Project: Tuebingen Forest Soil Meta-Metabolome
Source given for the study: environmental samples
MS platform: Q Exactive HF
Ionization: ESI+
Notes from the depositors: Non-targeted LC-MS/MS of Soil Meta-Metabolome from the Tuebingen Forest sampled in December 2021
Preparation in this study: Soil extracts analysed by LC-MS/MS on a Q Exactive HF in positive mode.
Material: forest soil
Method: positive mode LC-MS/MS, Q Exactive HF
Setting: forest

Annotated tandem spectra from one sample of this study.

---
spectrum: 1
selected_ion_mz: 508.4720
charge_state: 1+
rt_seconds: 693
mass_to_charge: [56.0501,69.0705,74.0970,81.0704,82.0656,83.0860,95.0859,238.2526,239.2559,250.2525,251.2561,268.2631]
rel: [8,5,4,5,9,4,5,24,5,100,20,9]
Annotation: [M+H]+ of Cer 32:2;O2, C32H61NO3.
Peak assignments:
- 56.0501 = C3H6N+
- 69.0705 = C5H9+
- 74.0970 = C4H12N+
- 81.0704 = C6H9+
- 82.0656 = C5H8N+
- 83.0860 = C6H11+
- 95.0859 = C7H11+
- 238.2526 = C16H32N+
- 250.2525 = C17H32N+
- 268.2631 = C17H34NO+

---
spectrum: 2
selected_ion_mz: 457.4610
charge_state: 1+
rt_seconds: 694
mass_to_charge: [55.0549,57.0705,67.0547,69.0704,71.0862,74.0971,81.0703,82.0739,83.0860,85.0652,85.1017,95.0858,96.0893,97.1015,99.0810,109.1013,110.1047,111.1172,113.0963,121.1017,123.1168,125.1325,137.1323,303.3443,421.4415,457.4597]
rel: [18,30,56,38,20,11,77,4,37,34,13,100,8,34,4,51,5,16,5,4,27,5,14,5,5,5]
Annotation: Ion C29H61O3+, likely [M+H]+ of C29H60O3; structure open. Likely class: Fatty Acyls.
Peak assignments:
- 55.0549 = C4H7+
- 57.0705 = C4H9+
- 67.0547 = C5H7+
- 69.0704 = C5H9+
- 71.0862 = C5H11+
- 81.0703 = C6H9+
- 83.0860 = C6H11+
- 85.0652 = C5H9O+
- 85.1017 = C6H13+
- 95.0858 = C7H11+
- 97.1015 = C7H13+
- 99.0810 = C6H11O+
- 109.1013 = C8H13+
- 111.1172 = C8H15+
- 113.0963 = C7H13O+
- 125.1325 = C9H17+
- 137.1323 = C10H17+
- 421.4415 = C29H57O+ (loss of 2 H2O)
- 457.4597 = C29H61O3+ (precursor)

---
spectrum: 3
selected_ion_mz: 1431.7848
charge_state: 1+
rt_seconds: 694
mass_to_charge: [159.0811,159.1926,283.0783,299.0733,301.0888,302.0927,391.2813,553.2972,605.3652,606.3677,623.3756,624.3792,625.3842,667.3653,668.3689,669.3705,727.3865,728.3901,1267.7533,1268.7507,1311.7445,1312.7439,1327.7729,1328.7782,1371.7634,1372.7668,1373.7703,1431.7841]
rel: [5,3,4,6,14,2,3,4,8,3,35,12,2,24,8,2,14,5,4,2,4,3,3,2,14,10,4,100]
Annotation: No annotation.

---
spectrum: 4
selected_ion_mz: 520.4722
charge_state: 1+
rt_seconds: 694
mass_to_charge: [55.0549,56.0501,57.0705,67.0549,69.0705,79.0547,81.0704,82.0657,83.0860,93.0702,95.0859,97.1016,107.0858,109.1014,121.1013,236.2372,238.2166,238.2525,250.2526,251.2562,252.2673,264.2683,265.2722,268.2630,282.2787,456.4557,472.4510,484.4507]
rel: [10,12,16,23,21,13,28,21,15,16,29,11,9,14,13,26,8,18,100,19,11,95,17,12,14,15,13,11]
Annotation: [M+H]+ of Cer 33:3;O2, C33H61NO3 (rule-based lipid annotation). Only the total of carbons and double bonds is known.
Peak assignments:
- 55.0549 = C4H7+
- 56.0501 = C3H6N+
- 57.0705 = C4H9+
- 67.0549 = C5H7+
- 69.0705 = C5H9+
- 79.0547 = C6H7+
- 81.0704 = C6H9+
- 82.0657 = C5H8N+
- 83.0860 = C6H11+
- 93.0702 = C7H9+
- 95.0859 = C7H11+
- 97.1016 = C7H13+
- 107.0858 = C8H11+
- 109.1014 = C8H13+
- 236.2372 = C16H30N+
- 238.2166 = C15H28NO+
- 238.2525 = C16H32N+
- 250.2526 = C17H32N+
- 264.2683 = C18H34N+
- 268.2630 = C17H34NO+
- 282.2787 = C18H36NO+
- 456.4557 = C32H58N+ (loss of CH2O2 + H2O)
- 472.4510 = C32H58NO+ (loss of CH4O2)
- 484.4507 = C33H58NO+ (loss of 2 H2O)

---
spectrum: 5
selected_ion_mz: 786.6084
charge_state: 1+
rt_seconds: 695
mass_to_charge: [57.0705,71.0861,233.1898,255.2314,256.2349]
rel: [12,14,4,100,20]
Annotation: Not annotated.

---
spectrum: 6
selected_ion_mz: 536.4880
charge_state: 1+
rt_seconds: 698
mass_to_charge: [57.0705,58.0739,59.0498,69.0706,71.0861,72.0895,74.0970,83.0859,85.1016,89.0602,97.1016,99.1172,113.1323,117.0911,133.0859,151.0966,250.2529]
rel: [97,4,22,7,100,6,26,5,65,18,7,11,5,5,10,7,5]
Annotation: The ion is C30H66NO6+.
Peak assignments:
- 57.0705 = C4H9+
- 59.0498 = C3H7O+
- 69.0706 = C5H9+
- 71.0861 = C5H11+
- 83.0859 = C6H11+
- 85.1016 = C6H13+
- 97.1016 = C7H13+
- 99.1172 = C7H15+
- 113.1323 = C8H17+
- 117.0911 = C6H13O2+
- 151.0966 = C6H15O4+
- 250.2529 = C17H32N+

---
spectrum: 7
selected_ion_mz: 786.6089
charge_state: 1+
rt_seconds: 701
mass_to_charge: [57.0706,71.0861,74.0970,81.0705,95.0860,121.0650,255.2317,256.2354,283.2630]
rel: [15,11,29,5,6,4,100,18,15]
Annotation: Unknown.

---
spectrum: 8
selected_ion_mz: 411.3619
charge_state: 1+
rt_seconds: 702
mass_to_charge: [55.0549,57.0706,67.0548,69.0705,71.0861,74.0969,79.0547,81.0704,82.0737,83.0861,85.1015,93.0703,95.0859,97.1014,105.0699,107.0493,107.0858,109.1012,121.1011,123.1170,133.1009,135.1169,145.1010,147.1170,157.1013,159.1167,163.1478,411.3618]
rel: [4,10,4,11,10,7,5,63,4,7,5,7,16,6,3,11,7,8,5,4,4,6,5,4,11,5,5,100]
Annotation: The ion is C29H47O+. Likely class: Steroids and steroid derivatives.
Peak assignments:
- 55.0549 = C4H7+
- 57.0706 = C4H9+
- 67.0548 = C5H7+
- 69.0705 = C5H9+
- 71.0861 = C5H11+
- 79.0547 = C6H7+
- 81.0704 = C6H9+
- 83.0861 = C6H11+
- 85.1015 = C6H13+
- 93.0703 = C7H9+
- 95.0859 = C7H11+
- 97.1014 = C7H13+
- 105.0699 = C8H9+
- 107.0493 = C7H7O+
- 107.0858 = C8H11+
- 109.1012 = C8H13+
- 163.1478 = C12H19+
- 411.3618 = C29H47O+ (precursor)
